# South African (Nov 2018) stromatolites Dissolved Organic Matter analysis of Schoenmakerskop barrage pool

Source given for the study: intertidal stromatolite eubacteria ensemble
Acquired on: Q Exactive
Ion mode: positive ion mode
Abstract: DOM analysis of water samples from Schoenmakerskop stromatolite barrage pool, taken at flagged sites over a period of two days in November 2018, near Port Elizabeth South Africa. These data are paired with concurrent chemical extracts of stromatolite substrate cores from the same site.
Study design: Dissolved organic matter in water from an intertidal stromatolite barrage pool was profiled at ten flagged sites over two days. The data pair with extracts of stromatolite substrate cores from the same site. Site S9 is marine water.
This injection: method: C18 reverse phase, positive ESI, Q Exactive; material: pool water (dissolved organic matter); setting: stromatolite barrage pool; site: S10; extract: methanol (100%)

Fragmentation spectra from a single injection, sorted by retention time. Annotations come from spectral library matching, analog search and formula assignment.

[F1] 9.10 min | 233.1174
	93.070	28 (C7H9+)
	95.049	14 (C6H7O+)
	95.085	7 (C7H11+)
	105.070	10 (C8H9+)
	119.049	9 (C8H7O+)
	119.085	8 (C9H11+)
	131.085	13 (C10H11+)
	135.080	10 (C9H11O+ loss of C5H6O2)
	137.060	13 (C8H9O2+ loss of C6H8O)
	139.039	21 (C7H7O3+ loss of C7H10)
	141.055	100 (C7H9O3+ loss of C7H8)
	145.101	13 (C11H13+ loss of C3H4O3)
	159.081	8 (C11H11O+ loss of C3H6O2)
	159.117	50 (C12H15+ loss of C2H2O3)
	165.055	15 (C9H9O3+ loss of C5H8)
	172.088	8
	173.096	9 (C12H13O+ loss of C2H4O2)
	173.132	12
	177.055	9 (C10H9O3+ loss of C4H8)
	177.091	10 (C11H13O2+ loss of C3H4O)
	178.062	15 (C10H10O3+•)
	187.112	31 (C13H15O+ loss of CH2O2)
	187.148	8
	205.086	11 (C12H13O3+ loss of C2H4)
	205.122	33 (C13H17O2+ loss of CO)
	215.107	68 (C14H15O2+ loss of H2O)
	215.139	9
	233.117	40 (C14H17O3+ (precursor))
Result: Composition C14H17O3+; not identified further. (p = 1.00)

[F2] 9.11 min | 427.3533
	81.070	7 (C6H9+)
	85.065	4 (C5H9O+)
	88.076	4 (C4H10NO+)
	93.070	5 (C7H9+)
	95.049	3 (C6H7O+)
	95.085	9 (C7H11+)
	105.070	5 (C8H9+)
	107.086	5 (C8H11+)
	109.065	4 (C7H9O+)
	109.101	6 (C8H13+)
	112.076	6 (C6H10NO+)
	116.071	46 (C5H10NO2+)
	119.085	5 (C9H11+)
	121.101	5
	123.080	4 (C8H11O+)
	125.096	4 (C8H13O+)
	133.101	5
	135.080	3 (C9H11O+)
	135.117	3 (C10H15+)
	145.101	4 (C11H13+)
	147.117	4 (C11H15+)
	149.096	3 (C10H13O+)
	157.101	3 (C12H13+)
	158.081	19 (C7H12NO3+)
	159.117	4 (C12H15+)
	350.269	8 (C21H36NO3+ loss of C3H11NO)
	368.280	24 (C21H38NO4+ loss of C3H9N)
	427.353	100 (C24H47N2O4+ (precursor))
Result: Composition C24H47N2O4+; not identified further. (p = 0.95)

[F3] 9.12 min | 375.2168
	81.070	14 (C6H9+)
	93.070	14 (C7H9+)
	95.049	13 (C6H7O+)
	95.085	14 (C7H11+)
	105.070	12 (C8H9+)
	107.085	17 (C8H11+)
	109.065	13 (C7H9O+)
	109.101	15 (C8H13+)
	119.086	13 (C9H11+)
	121.101	13
	131.085	9 (C10H11+)
	133.101	12
	135.080	10 (C9H11O+)
	145.101	13 (C11H13+)
	149.096	10 (C10H13O+)
	157.101	11 (C12H13+)
	159.117	11 (C12H15+)
	171.117	10 (C13H15+)
	185.132	14 (C14H17+)
	213.164	10 (C16H21+)
	251.179	100 (C19H23+)
	265.195	14 (C20H25+)
	293.190	29 (C21H25O+ loss of CH6O4)
	311.200	98 (C21H27O2+ loss of CH2O2 + H2O)
	313.215	28 (C21H29O2+ loss of CH2O3)
	329.211	24 (C21H29O3+ loss of CH2O2)
	357.206	40 (C22H29O4+ loss of H2O)
	375.215	57 (C22H31O5+ (precursor))
Result: Composition C22H31O5+; not identified further. (p = 1.00)

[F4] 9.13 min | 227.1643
	81.070	11 (C6H9+)
	83.086	19 (C6H11+)
	93.070	15 (C7H9+)
	95.049	5 (C6H7O+)
	95.086	8 (C7H11+)
	99.044	3
	99.080	100 (C6H11O+)
	107.086	11 (C8H11+)
	109.101	6 (C8H13+)
	111.080	71 (C7H11O+)
	121.101	8
	127.075	3
	129.091	8 (C7H13O2+ loss of C6H10O)
	131.086	3
	133.101	3
	135.117	4
	139.075	4
	157.101	4 (C12H13+ loss of CH10O3)
	163.148	11 (C12H19+ loss of CH2O2 + H2O)
	164.151	6
	171.101	4
	171.117	5
	181.159	6 (C12H21O+ loss of CH2O2)
	181.178	11
	185.132	3
	195.101	10
	209.154	8 (C13H21O2+ loss of H2O)
	227.164	5 (C13H23O3+ (precursor))
Result: Composition C13H23O3+; not identified further. (p = 1.00)

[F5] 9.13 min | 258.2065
	81.070	9 (C6H9+)
	83.086	7 (C6H11+)
	93.070	4
	95.085	8 (C7H11+)
	97.065	3
	97.101	6 (C7H13+)
	107.085	8 (C8H11+)
	109.101	2
	111.080	3
	121.101	7
	124.112	2
	125.096	2
	131.085	3
	135.117	2
	147.117	2
	149.132	2
	163.148	22 (C12H19+ loss of C2H9NO3)
	173.132	9 (C13H17+ loss of CH11NO3)
	180.175	24 (C12H22N+ loss of C2H6O3)
	181.159	11 (C12H21O+ loss of C2H7NO2)
	191.143	2
	198.185	5 (C12H24NO+ loss of C2H4O2)
	208.169	6 (C13H22NO+ loss of CH6O2)
	209.153	2
	223.169	3
	226.180	100 (C13H24NO2+ loss of CH4O)
	227.164	2
	258.207	2 (C14H28NO3+ (precursor))
Result: Composition C14H28NO3+; not identified further. Likely class: Fatty Acyls. (p = 1.00)

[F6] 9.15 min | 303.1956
	81.070	9 (C6H9+)
	93.070	9 (C7H9+)
	95.049	10 (C6H7O+)
	95.086	9 (C7H11+)
	99.044	12 (C5H7O2+)
	105.070	9 (C8H9+)
	107.086	10 (C8H11+)
	109.065	13 (C7H9O+)
	109.101	10 (C8H13+)
	119.085	13 (C9H11+)
	121.065	10 (C8H9O+)
	121.101	11
	123.044	10 (C7H7O2+)
	133.101	9
	135.080	21 (C9H11O+)
	145.101	10 (C11H13+)
	151.112	82 (C10H15O+)
	159.117	10 (C12H15+)
	165.091	22 (C10H13O2+)
	173.132	9 (C13H17+)
	179.107	18 (C11H15O2+)
	187.112	18 (C13H15O+)
	193.122	25 (C12H17O2+)
	195.101	75 (C11H15O3+)
	213.127	100 (C15H17O+ loss of C4H10O2)
	245.154	11 (C16H21O2+ loss of C3H6O)
	271.169	13 (C18H23O2+ loss of CH4O)
	303.195	48 (C19H27O3+ (precursor))
Result: Composition C19H27O3+; not identified further. (p = 0.99)

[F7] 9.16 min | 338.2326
	95.049	5 (C6H7O+)
	95.086	5 (C7H11+)
	99.044	10 (C5H7O2+)
	107.086	5 (C8H11+)
	109.065	8 (C7H9O+)
	109.101	11 (C8H13+)
	119.086	6 (C9H11+)
	121.065	5 (C8H9O+)
	121.101	5
	123.044	5 (C7H7O2+)
	123.080	4 (C8H11O+)
	135.080	9 (C9H11O+)
	136.062	4
	143.085	5 (C11H11+)
	151.112	69 (C10H15O+)
	165.091	15 (C10H13O2+)
	171.138	8 (C10H19O2+)
	179.107	14 (C11H15O2+)
	187.112	15
	193.122	25 (C12H17O2+)
	195.101	49 (C11H15O3+)
	199.148	6
	209.117	8 (C12H17O3+)
	213.127	77
	231.138	5
	245.154	10 (C16H21O2+ loss of C3H11NO2)
	271.169	18 (C18H23O2+ loss of CH9NO2)
	303.195	100 (C19H27O3+ loss of H2O + NH3)
Result: Likely formula C19H28O4 ([M+NH4]+, ion C19H32NO4+). (p = 0.99)

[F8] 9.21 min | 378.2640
	91.054	14 (C7H7+)
	93.070	11 (C7H9+)
	95.085	12 (C7H11+)
	105.070	11 (C8H9+)
	107.085	10 (C8H11+)
	117.070	13 (C9H9+)
	119.085	17 (C9H11+)
	121.101	15
	129.070	16 (C10H9+)
	131.085	21 (C10H11+)
	133.101	16
	141.070	9 (C11H9+)
	143.086	14 (C11H11+)
	145.101	17 (C11H13+)
	157.101	14 (C12H13+)
	159.117	10 (C12H15+)
	169.101	20 (C13H13+)
	171.117	16 (C13H15+)
	183.117	28 (C14H15+)
	191.106	9
	197.132	9 (C15H17+)
	211.148	15
	265.195	11
	271.169	20
	289.195	12 (C22H25+ loss of H11NO4)
	307.205	13 (C22H27O+ loss of H9NO3)
	325.216	100 (C22H29O2+ loss of 2 H2O + NH3)
	343.227	10 (C22H31O3+ loss of H2O + NH3)
Result: Neutral formula C22H32O4 ([M+NH4]+); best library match Iloprost, SMILES CC#CCC(C)C(O)C=CC1C(O)CC2CC(=CCCCC(=O)O)CC21.

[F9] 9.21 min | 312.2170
	81.070	12 (C6H9+)
	93.070	4
	95.086	15 (C7H11+)
	105.070	2
	107.086	3
	109.101	4
	114.055	6 (C5H8NO2+)
	116.071	100 (C5H10NO2+)
	119.085	3
	121.101	4
	133.101	4
	137.060	5 (C8H9O2+)
	137.132	6 (C10H17+)
	155.143	4
	159.117	2
	161.133	3
	193.122	2
	203.143	3
	217.159	3
	221.117	11
	239.128	4
	245.154	4
	248.201	2
	266.212	14 (C16H28NO2+ loss of CH2O2)
	277.180	19 (C17H25O3+ loss of H2O + NH3)
	294.207	24 (C17H28NO3+ loss of H2O)
	295.190	28 (C17H27O4+ loss of NH3)
	312.217	31 (C17H30NO4+ (precursor))
Result: Composition C17H30NO4+; not identified further. Likely class: Carboxylic acids and derivatives. (p = 1.00)

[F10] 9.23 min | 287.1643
	81.070	3
	83.049	57 (C5H7O+)
	93.070	3
	95.086	3
	107.049	5 (C7H7O+)
	107.085	3
	109.101	4
	119.085	3
	121.065	4
	133.101	3
	135.080	3
	137.096	18 (C9H13O+)
	149.060	100 (C9H9O2+)
	151.075	4
	161.096	4 (C11H13O+)
	165.091	4
	175.112	3
	177.091	8 (C11H13O2+)
	189.091	7 (C12H13O2+ loss of C6H10O)
	191.106	3
	203.070	5 (C12H11O3+ loss of C6H12)
	203.106	20 (C13H15O2+ loss of C5H8O)
	205.122	10 (C13H17O2+ loss of C5H6O)
	229.122	3
	231.102	10 (C14H15O3+ loss of C4H8)
	245.154	25 (C16H21O2+ loss of C2H2O)
	269.153	4 (C18H21O2+ loss of H2O)
	287.164	79 (C18H23O3+ (precursor))
Result: Composition C18H23O3+; not identified further. (p = 1.00)

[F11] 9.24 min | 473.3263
	81.070	3
	93.070	2
	95.086	3
	105.070	2
	107.086	3
	109.101	3
	119.086	3
	121.101	2
	123.117	3
	133.101	2
	145.101	2
	149.096	3
	157.101	2
	159.080	2
	159.117	2
	173.096	2
	175.112	3
	187.112	3
	189.127	2
	201.127	4
	215.107	9 (C14H15O2+)
	229.122	5 (C15H17O2+)
	331.190	2
	335.200	3
	353.211	7
	371.222	100 (C23H31O4+)
	455.316	24 (C29H43O4+ loss of H2O)
	473.330	15 (C29H45O5+ (precursor))
Result: Tentative composition C29H45O5+. (p = 0.82)

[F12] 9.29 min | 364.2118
	81.070	37 (C6H9+)
	93.070	32 (C7H9+)
	95.085	38 (C7H11+)
	97.065	77 (C6H9O+)
	105.070	31 (C8H9+)
	107.085	46 (C8H11+)
	109.065	36 (C7H9O+)
	109.101	36 (C8H13+)
	114.068	46
	119.085	56 (C9H11+)
	131.070	74 (C6H11O3+)
	133.101	34
	135.080	42 (C9H11O+)
	143.085	46 (C11H11+)
	145.101	34 (C11H13+)
	156.093	100 (C12H12+•)
	159.080	61 (C11H11O+)
	159.117	41 (C12H15+)
	161.096	41 (C11H13O+)
	171.117	92 (C13H15+)
	187.111	31 (C13H15O+)
	203.106	46 (C13H15O2+)
	287.164	61 (C18H23O3+ loss of C2H7NO2)
	295.169	44
	301.180	32 (C19H25O3+ loss of CH5NO2)
	311.164	38 (C20H23O3+ loss of 2 H2O + NH3)
	329.174	89 (C20H25O4+ loss of H2O + NH3)
	347.185	65 (C20H27O5+ loss of NH3)
Result: Likely formula C20H26O5 ([M+NH4]+, ion C20H30NO5+). (p = 0.98)

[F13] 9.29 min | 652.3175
	81.070	5 (C6H9+)
	83.049	49 (C5H7O+)
	85.065	4 (C5H9O+)
	87.044	26 (C4H7O2+)
	93.070	6 (C7H9+)
	95.049	4 (C6H7O+)
	95.085	6 (C7H11+)
	101.060	14 (C5H9O2+)
	105.070	5 (C8H9+)
	107.085	5 (C8H11+)
	109.065	6 (C7H9O+)
	109.101	5 (C8H13+)
	119.085	5 (C9H11+)
	121.101	5
	133.101	5
	145.101	5 (C11H13+)
	155.070	100 (C8H11O3+)
	159.117	4 (C12H15+)
	169.086	26 (C9H13O3+)
	173.081	20 (C8H13O4+)
	191.091	6 (C8H15O5+)
	241.107	10 (C12H17O5+)
	255.121	7
	259.117	17 (C12H19O6+)
	273.132	7
	277.128	5 (C12H21O7+)
	345.154	7 (C16H25O8+)
	359.170	6 (C17H27O8+)
Result: Likely formula C29H46O15 ([M+NH4]+, ion C29H50NO15+). (p = 0.96)

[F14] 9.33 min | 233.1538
	81.070	5 (C6H9+)
	95.049	9 (C6H7O+)
	95.086	3 (C7H11+)
	105.070	5 (C8H9+)
	107.086	9 (C8H11+)
	109.065	4 (C7H9O+)
	119.086	5 (C9H11+)
	121.065	3 (C8H9O+)
	131.086	5 (C10H11+)
	133.101	3
	135.080	4 (C9H11O+ loss of C6H10O)
	145.101	6 (C11H13+ loss of C4H8O2)
	149.096	15 (C10H13O+ loss of C5H8O)
	157.101	4 (C12H13+ loss of C3H8O2)
	159.081	4 (C11H11O+ loss of C4H10O)
	159.117	5 (C12H15+ loss of C3H6O2)
	173.096	7 (C12H13O+ loss of C3H8O)
	173.133	7 (C13H17+ loss of C2H4O2)
	175.112	9 (C12H15O+ loss of C3H6O)
	177.091	4 (C11H13O2+ loss of C4H8)
	187.112	3 (C13H15O+ loss of C2H6O)
	187.148	5 (C14H19+ loss of CH2O2)
	189.127	18 (C13H17O+ loss of C2H4O)
	191.143	5 (C13H19O+ loss of C2H2O)
	197.132	3 (C15H17+ loss of 2 H2O)
	200.119	4
	215.143	41 (C15H19O+ loss of H2O)
	233.154	100 (C15H21O2+ (precursor))
Result: Composition C15H21O2+; not identified further. (p = 1.00)

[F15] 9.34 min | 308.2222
	95.049	5 (C6H7O+)
	95.085	1
	99.044	4 (C5H7O2+)
	107.085	1
	109.065	1
	109.101	2
	121.065	1
	121.101	8
	135.080	5 (C9H11O+)
	145.101	3
	149.096	2
	151.075	1
	153.091	3
	173.096	2
	173.132	1
	179.107	6 (C11H15O2+)
	189.127	2
	193.122	10 (C12H17O2+)
	197.132	1
	215.143	42 (C15H19O+ loss of C3H11NO2)
	233.154	100 (C15H21O2+ loss of C3H9NO)
	273.185	19 (C18H25O2+ loss of H2O + NH3)
	291.195	28 (C18H27O3+ loss of NH3)
Result: Composition C18H30NO3+; not identified further. (p = 1.00)

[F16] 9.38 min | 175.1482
	79.054	4 (C6H7+ loss of C7H12)
	81.070	15 (C6H9+ loss of C7H10)
	83.086	1
	91.054	12 (C7H7+ loss of C6H12)
	93.070	10 (C7H9+ loss of C6H10)
	95.049	1
	95.086	13 (C7H11+ loss of C6H8)
	105.034	2
	105.070	26 (C8H9+ loss of C5H10)
	107.085	7 (C8H11+ loss of C5H8)
	109.101	1
	115.054	1
	117.070	1
	119.086	52 (C9H11+ loss of C4H8)
	121.101	2
	129.070	3
	131.085	4 (C10H11+ loss of C3H8)
	133.065	2
	133.101	50
	142.078	5
	145.101	2
	147.081	3
	147.117	18 (C11H15+ loss of C2H4)
	157.065	1
	157.101	14
	160.088	1
	173.133	1
	175.148	100 (C13H19+ (precursor))
Result: Composition C13H19+; not identified further. May be an in-source fragment. (p = 1.00)

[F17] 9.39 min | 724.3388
	87.044	17 (C4H7O2+)
	105.055	2
	155.070	100 (C8H11O3+)
	173.081	13 (C8H13O4+)
	191.091	5 (C8H15O5+)
	241.107	14 (C12H17O5+)
	259.117	19 (C12H19O6+)
	277.128	4
	327.144	3
	345.154	12 (C16H25O8+)
	363.164	2
	431.190	3
	449.200	2
Result: Likely formula C32H50O17 ([M+NH4]+, ion C32H54NO17+). Likely class: Carboxylic acids and derivatives. (p = 1.00).
Structure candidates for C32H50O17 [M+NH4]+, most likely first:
- CC(O)CC(=O)OC(C)CC(=O)OC(C)CC(=O)OC(C)CC(=O)OC(C)CC(=O)OC(C)CC(=O)OC(C)CC(=O)OC(C)CC(=O)O (in silico), p=24%
- none of these, p=76%

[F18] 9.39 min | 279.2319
	75.044	13 (C3H7O2+)
	81.070	35 (C6H9+)
	93.070	36 (C7H9+)
	95.086	70 (C7H11+)
	105.070	23 (C8H9+)
	107.085	59 (C8H11+)
	109.101	39 (C8H13+)
	111.117	39 (C8H15+)
	119.085	20 (C9H11+)
	121.101	100
	123.117	20 (C9H15+)
	133.101	24
	135.117	44 (C10H15+)
	139.112	30 (C9H15O+)
	145.101	18 (C11H13+)
	147.117	29 (C11H15+)
	149.132	15 (C11H17+)
	159.117	18
	161.132	16 (C12H17+)
	173.133	18
	187.148	17
	191.107	15
	203.179	28 (C15H23+ loss of C3H8O2)
	205.122	38
	219.138	58
	243.211	22 (C18H27+ loss of 2 H2O)
	261.221	14 (C18H29O+ loss of H2O)
	279.232	13 (C18H31O2+ (precursor))
Result: Composition C18H31O2+; not identified further. (p = 1.00)

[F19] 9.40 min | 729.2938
	79.054	5 (C6H7+)
	81.070	9 (C6H9+)
	93.070	9 (C7H9+)
	95.049	7 (C6H7O+)
	95.085	9 (C7H11+)
	105.070	9 (C8H9+)
	107.085	7 (C8H11+)
	109.065	10 (C7H9O+)
	109.101	9 (C8H13+)
	119.086	6 (C9H11+)
	121.101	7
	123.080	7 (C8H11O+)
	133.101	7
	135.080	8 (C9H11O+)
	145.101	6 (C11H13+)
	149.096	6 (C10H13O+)
	195.063	37 (C8H12NaO4+)
	213.073	9 (C8H14NaO5+)
	281.099	56 (C12H18NaO6+)
	299.110	11 (C12H20NaO7+)
	367.137	32 (C16H24NaO8+)
	385.145	13
	453.175	19
	471.184	11 (C20H32NaO11+)
	539.208	12 (C24H36NaO12+)
	625.245	8 (C28H42NaO14+)
	643.256	5 (C28H44NaO15+ loss of C4H6O2)
	729.292	100 (C32H50NaO17+ (precursor))
Result: Likely formula C32H50O17 ([M+Na]+, ion C32H50NaO17+). Likely class: Carboxylic acids and derivatives. (p = 0.98).
Structure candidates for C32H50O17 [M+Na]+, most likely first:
- CC(O)CC(=O)OC(C)CC(=O)OC(C)CC(=O)OC(C)CC(=O)OC(C)CC(=O)OC(C)CC(=O)OC(C)CC(=O)OC(C)CC(=O)O (in silico), p=21%
- CCC(O)C(=O)OC(CC)C(=O)OC(CC)C(=O)OC(CC)C(=O)OC(CC)C(=O)OC(CC)C(=O)OC(CC)C(=O)OC(CC)C(=O)O, p=7%
- none of these, p=72%

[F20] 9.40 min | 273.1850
	85.065	3 (C5H9O+)
	105.070	3 (C8H9+)
	111.080	5 (C7H11O+)
	119.049	20 (C8H7O+)
	119.085	4 (C9H11+)
	133.101	3
	135.080	5 (C9H11O+)
	143.085	4 (C11H11+)
	145.101	4 (C11H13+)
	157.101	8 (C12H13+)
	161.096	7 (C11H13O+)
	171.117	12 (C13H15+)
	175.112	12 (C12H15O+ loss of C6H10O)
	185.096	8 (C13H13O+ loss of C5H12O)
	189.127	35 (C13H17O+ loss of C5H8O)
	191.143	8 (C13H19O+ loss of C5H6O)
	197.132	5 (C15H17+ loss of C3H8O2)
	199.111	6 (C14H15O+ loss of C4H10O)
	203.143	4 (C14H19O+ loss of C4H6O)
	213.163	9 (C16H21+ loss of C2H4O2)
	215.143	11 (C15H19O+ loss of C3H6O)
	217.122	4 (C14H17O2+ loss of C4H8)
	227.179	4 (C17H23+ loss of CH2O2)
	231.140	5
	231.174	24 (C16H23O+ loss of C2H2O)
	237.164	6 (C18H21+ loss of 2 H2O)
	255.174	26 (C18H23O+ loss of H2O)
	273.185	100 (C18H25O2+ (precursor))
Result: Composition C18H25O2+; not identified further. (p = 0.99) Possibly an in-source product of F15.
